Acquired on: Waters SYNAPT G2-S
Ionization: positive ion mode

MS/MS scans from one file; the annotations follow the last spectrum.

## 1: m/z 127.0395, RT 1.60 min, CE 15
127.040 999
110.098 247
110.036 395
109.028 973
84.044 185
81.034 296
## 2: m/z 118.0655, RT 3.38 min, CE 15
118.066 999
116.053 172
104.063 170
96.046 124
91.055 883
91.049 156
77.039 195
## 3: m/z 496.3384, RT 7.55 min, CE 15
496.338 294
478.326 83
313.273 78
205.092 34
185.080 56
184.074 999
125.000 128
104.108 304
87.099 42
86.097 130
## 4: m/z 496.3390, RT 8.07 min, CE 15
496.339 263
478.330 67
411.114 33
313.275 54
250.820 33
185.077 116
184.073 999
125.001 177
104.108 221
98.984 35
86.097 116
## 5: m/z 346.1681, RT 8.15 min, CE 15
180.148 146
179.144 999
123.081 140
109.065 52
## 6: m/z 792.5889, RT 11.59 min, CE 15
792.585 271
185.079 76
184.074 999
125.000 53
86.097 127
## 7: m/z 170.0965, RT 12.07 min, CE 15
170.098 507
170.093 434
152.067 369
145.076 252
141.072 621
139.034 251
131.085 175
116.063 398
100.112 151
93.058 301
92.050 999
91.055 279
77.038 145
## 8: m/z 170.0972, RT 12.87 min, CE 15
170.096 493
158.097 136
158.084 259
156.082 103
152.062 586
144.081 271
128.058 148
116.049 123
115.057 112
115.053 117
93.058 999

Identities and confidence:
1 (127.0395): The ion is C6H7O3+. (p = 1.00).
Fragment ions: 81.034 = C5H5O+ loss of CH2O2 | 109.028 = C6H5O2+ loss of H2O | 127.040 = C6H7O3+ (precursor)
2 (118.0655): The ion is C8H8N+.
Fragment ions: 77.039 = C6H5+ loss of C2H3N | 91.055 = C7H7+ loss of HCN | 118.066 = C8H8N+ (precursor)
3 (496.3384): LPC 16:0, C24H50NO7P, [M+H]+; lysophosphatidylcholine by its class-specific fragments.
Fragment ions: 86.097 = C5H12N+ | 104.108 = C5H14NO+ | 125.000 = C2H6O4P+ | 184.074 = C5H15NO4P+ | 313.273 = C19H37O3+ loss of C5H14NO4P | 496.338 = C24H51NO7P+ (precursor)
4 (496.3390): Level 3: LPC 16:0 | C24H50NO7P | [M+H]+.
Fragment ions: 86.097 = C5H12N+ | 104.108 = C5H14NO+ | 125.001 = C2H6O4P+ | 184.073 = C5H15NO4P+ | 313.275 = C19H37O3+ loss of C5H14NO4P | 478.330 = C24H49NO6P+ loss of H2O | 496.339 = C24H51NO7P+ (precursor)
5 (346.1681): The ion is C16H28NO5S+.
Fragment ions: 109.065 = C7H9O+ | 123.081 = C8H11O+ | 179.144 = C12H19O+ loss of C4H9NO4S
6 (792.5889): Level 3: PC O-38:6 | C46H82NO7P | [M+H]+. Sum composition; the individual chains are not resolved.
Fragment ions: 86.097 = C5H12N+ | 125.000 = C2H6O4P+ | 184.074 = C5H15NO4P+ | 792.585 = C46H83NO7P+ (precursor)
7 (170.0965): The ion is C12H12N+.
Fragment ions: 77.038 = C6H5+ loss of C6H7N | 91.055 = C7H7+ loss of C5H5N | 92.050 = C6H6N+ loss of C6H6 | 131.085 = C10H11+ loss of C2HN | 141.072 = C11H9+ loss of CH3N | 170.098 = C12H12N+ (precursor)
8 (170.0972): The ion is C12H12N+. Class: Benzene and substituted derivatives. (p = 1.00).
Fragment ions: 115.053 = C9H7+ loss of C3H5N | 116.049 = C8H6N+ loss of C4H6 | 144.081 = C10H10N+ loss of C2H2 | 156.082 = C11H10N+ loss of CH2 | 170.096 = C12H12N+ (precursor)
